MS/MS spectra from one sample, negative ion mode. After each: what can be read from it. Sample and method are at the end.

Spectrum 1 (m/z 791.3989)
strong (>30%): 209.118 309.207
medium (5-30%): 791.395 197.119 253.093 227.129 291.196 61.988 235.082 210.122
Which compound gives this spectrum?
Unknown. Collision energy 27.5.

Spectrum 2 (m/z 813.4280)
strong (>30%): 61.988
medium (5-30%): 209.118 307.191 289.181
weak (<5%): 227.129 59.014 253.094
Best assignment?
Unknown. Collision energy 27.5.

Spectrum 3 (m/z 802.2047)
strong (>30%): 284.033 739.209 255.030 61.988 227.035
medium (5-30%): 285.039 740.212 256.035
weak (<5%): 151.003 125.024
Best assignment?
Unassigned. Collision energy 27.5.

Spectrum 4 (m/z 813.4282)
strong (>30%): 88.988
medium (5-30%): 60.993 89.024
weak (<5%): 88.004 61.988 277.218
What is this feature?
Unassigned. Collision energy 27.5.

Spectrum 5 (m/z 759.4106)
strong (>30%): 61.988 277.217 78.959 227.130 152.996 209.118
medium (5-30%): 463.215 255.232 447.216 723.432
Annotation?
No confident match or formula. Collision energy 27.5.

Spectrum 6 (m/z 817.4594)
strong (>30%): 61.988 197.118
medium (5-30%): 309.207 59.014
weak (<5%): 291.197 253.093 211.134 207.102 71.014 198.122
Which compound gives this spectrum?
Not annotated. Collision energy 27.5.

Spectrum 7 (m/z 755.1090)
strong (>30%): 169.014 [C7H5O5-] 125.024 [C6H5O3-] 585.088 [C27H21O15-] 137.024 [C7H5O3-]
medium (5-30%): 755.110 [C34H27O20- precursor] 433.077 [C20H17O11-] 603.099 [C27H23O16-] 93.035 [C6H5O-] 123.009 179.035 [C9H7O4-]
Identity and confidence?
Composition C34H27O20-; not identified further. Class: Carboxylic acids and derivatives. Collision energy 27.5.

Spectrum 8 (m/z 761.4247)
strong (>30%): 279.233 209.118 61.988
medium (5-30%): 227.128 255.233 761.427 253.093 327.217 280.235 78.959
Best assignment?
No annotation. Collision energy 27.5.

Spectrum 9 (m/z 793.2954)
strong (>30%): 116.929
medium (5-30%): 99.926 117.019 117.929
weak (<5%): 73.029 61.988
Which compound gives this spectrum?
No confident match or formula. Collision energy 27.5.

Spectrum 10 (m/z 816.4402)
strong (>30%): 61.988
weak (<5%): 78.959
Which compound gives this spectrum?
No confident match or formula. Collision energy 27.5.

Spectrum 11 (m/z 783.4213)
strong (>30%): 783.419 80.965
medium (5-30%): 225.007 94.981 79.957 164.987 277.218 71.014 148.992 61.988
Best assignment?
Unknown. Collision energy 27.5.

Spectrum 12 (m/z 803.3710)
strong (>30%): 59.014 [C2H3O2-] 61.988
medium (5-30%): 315.181 [C16H27O6-] 71.014 [C3H3O2-] 101.024 [C4H5O3-] 357.192 [C18H29O7-]
weak (<5%): 96.960 85.030 [C4H5O2-] 113.024 [C5H5O3-] 161.046
Which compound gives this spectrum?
Composition C38H59O18-; not identified further. Collision energy 27.5.

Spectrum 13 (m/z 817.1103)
strong (>30%): 300.999
medium (5-30%): 817.109 [C35H29O23- precursor] 275.020 [C13H7O7-] 302.002 169.014 [C7H5O5-] 785.084 [C34H25O22- (loss of CH4O)] 125.025 [C6H5O3-] 229.014
weak (<5%): 483.077 257.008
What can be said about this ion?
Likely formula C35H30O23 ([M-H]-, ion C35H29O23-). Class: Tannins. Collision energy 27.5.

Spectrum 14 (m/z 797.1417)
strong (>30%): 169.014 [C7H5O5-] 125.024 [C6H5O3-] 645.131 [C26H29O19-] 211.025 [C9H7O6-] 271.046 [C11H11O8-]
medium (5-30%): 313.056 [C13H13O9-] 483.078 [C20H19O14-] 797.142 [C33H33O23- precursor] 585.108 433.099 [C17H21O13-]
What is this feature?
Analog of 1,3,6-tri-O-galloylglucose (O=C(OCC1OC(OC(=O)c2cc(O)c(O)c(O)c2)C(O)C(OC(=O)c2cc(O)c(O)c(O)c2)C1O)c1cc(O)c(O)c(O)c1); mass difference +162.0528, +C6H10O5. (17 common, 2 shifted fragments) Ion C33H33O23-, neutral C33H34O23. The link is tentative. Collision energy 27.5.

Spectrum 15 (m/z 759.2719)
strong (>30%): 323.135 [C13H23O9-] 59.014 [C2H3O2-]
medium (5-30%): 89.024 [C3H5O3-] 71.014 [C3H3O2-] 101.024 [C4H5O3-] 324.138 113.025 [C5H5O3-] 119.035 [C4H7O4-]
weak (<5%): 85.030 [C4H5O2-]
What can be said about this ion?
Tentative composition C34H47O19-. Collision energy 27.5.

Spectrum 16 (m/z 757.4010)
strong (>30%): 169.123 [C10H17O2-] 209.118 [C12H17O3-] 151.113 [C10H15O-]
medium (5-30%): 80.917 213.113 [C11H17O4-] 61.988 71.014 [C3H3O2-] 59.014 [C2H3O2-] 289.181 [C18H25O3-] 449.203 [C20H33O11-]
Annotation?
Composition C38H61O15-; not identified further. Collision energy 27.5.

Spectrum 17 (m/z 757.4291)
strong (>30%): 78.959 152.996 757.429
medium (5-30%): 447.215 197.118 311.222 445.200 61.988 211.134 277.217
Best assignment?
Unassigned. Collision energy 27.5.

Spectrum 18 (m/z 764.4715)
strong (>30%): 690.435 [C35H65NO10P- (loss of C3H6O2)] 209.118 [C12H17O3-] 255.233 [C16H31O2-]
medium (5-30%): 78.959 [O3P-] 691.439 241.144 [C13H21O4-] 59.014 [C2H3O2-] 227.129 [C12H19O4-] 61.988 83.050 [C5H7O-]
Identity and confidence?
Composition C38H71NO12P-; not identified further. Class: Glycerophospholipids. Collision energy 27.5.

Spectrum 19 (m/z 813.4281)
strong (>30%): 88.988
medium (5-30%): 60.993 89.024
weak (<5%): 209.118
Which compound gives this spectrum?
Not annotated. Collision energy 27.5.

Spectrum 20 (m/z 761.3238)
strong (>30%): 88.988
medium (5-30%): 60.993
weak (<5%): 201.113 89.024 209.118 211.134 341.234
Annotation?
Unknown. Collision energy 27.5.

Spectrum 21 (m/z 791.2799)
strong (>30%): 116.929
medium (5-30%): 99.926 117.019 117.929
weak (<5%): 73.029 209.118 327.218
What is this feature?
No confident match or formula. Collision energy 27.5.

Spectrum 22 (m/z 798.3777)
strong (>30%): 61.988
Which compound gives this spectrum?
Unknown. Collision energy 27.5.

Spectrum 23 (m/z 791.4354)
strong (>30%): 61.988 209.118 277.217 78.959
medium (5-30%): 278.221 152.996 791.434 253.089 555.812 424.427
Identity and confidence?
Unknown. Collision energy 27.5.

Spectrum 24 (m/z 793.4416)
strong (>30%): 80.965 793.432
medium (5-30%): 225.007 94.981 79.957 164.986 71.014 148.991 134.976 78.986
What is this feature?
Unknown. Collision energy 27.5.

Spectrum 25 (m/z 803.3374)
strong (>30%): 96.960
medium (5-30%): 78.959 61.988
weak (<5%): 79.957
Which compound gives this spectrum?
No annotation. Collision energy 27.5.

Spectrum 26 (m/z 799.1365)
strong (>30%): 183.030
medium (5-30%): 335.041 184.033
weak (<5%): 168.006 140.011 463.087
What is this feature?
No annotation. Collision energy 27.5.

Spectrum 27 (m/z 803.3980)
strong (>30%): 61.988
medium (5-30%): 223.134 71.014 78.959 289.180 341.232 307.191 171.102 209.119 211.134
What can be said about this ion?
Unknown. Collision energy 27.5.

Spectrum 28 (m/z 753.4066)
strong (>30%): 209.118 [C12H17O3-] 207.102 [C12H15O3-] 309.207 [C18H29O4-] 197.118 [C11H17O3-]
medium (5-30%): 753.407 [C39H61O14- precursor] 225.113 [C12H17O4-] 307.191 [C18H27O4-] 289.181 [C18H25O3-] 253.093 [C9H17O8-] 109.066 [C7H9O-]
What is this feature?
Tentative composition C39H61O14-. Collision energy 27.5.

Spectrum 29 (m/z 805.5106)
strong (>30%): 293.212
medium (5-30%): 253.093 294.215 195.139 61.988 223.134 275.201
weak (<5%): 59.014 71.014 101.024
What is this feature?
No annotation. Collision energy 27.5.

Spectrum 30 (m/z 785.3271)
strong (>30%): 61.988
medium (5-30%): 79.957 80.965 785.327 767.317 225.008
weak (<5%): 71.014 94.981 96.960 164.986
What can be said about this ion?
No annotation. Collision energy 27.5.

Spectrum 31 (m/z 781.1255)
strong (>30%): 169.014 [C7H5O5-] 125.024 [C6H5O3-] 465.067 [C20H17O13-] 313.056 [C13H13O9-]
medium (5-30%): 315.051 [C16H11O7-] 781.125 [C36H29O20- precursor] 165.019 [C8H5O4-] 123.009 151.004 107.014
Identity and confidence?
Composition C36H29O20-; not identified further. Collision energy 27.5.

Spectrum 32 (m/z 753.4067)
strong (>30%): 207.103 [C12H15O3-] 309.207 [C18H29O4-] 225.113 [C12H17O4-] 753.406 [C39H61O14- precursor] 209.118 [C12H17O3-] 197.118 [C11H17O3-]
medium (5-30%): 109.066 [C7H9O-] 253.093 [C9H17O8-] 291.197 [C18H27O3-] 163.113 [C11H15O-]
Best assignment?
Tentative composition C39H61O14-. Collision energy 27.5.

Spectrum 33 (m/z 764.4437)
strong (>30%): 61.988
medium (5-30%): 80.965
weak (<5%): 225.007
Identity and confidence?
Unknown. Collision energy 27.5.

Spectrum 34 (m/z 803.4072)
strong (>30%): 211.134 [C12H19O3-]
medium (5-30%): 397.135 [C15H25O12-] 61.988 59.014 [C2H3O2-] 71.014 [C3H3O2-] 89.024 [C3H5O3-] 171.103 [C9H15O3-] 183.139 [C11H19O2-] 101.025 [C4H5O3-] 212.137
Annotation?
Composition C39H63O17-; not identified further. Collision energy 27.5.

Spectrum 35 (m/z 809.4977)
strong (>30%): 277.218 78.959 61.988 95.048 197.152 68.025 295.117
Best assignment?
No confident match or formula. Collision energy 27.5.

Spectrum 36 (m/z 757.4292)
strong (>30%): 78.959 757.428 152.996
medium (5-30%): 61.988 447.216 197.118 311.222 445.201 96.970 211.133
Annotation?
Unknown. Collision energy 27.5.

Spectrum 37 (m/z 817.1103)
strong (>30%): 300.999
medium (5-30%): 817.111 [C35H29O23- precursor] 275.020 [C13H7O7-] 125.025 [C6H5O3-] 169.014 [C7H5O5-] 302.002 229.014
weak (<5%): 785.083 257.009 483.077
What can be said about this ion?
Likely formula C35H30O23 ([M-H]-, ion C35H29O23-). Class: Tannins. Collision energy 27.5.

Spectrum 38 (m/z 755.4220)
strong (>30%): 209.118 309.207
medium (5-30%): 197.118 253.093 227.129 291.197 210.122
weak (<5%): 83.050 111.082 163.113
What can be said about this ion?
Not annotated. Collision energy 27.5.

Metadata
Source given for the study: Toxicodendron succedaneum
MS platform: Q Exactive
Study: Reference metabolome of Toxicodendron succedaneum, several tissues, redundant spectra removed
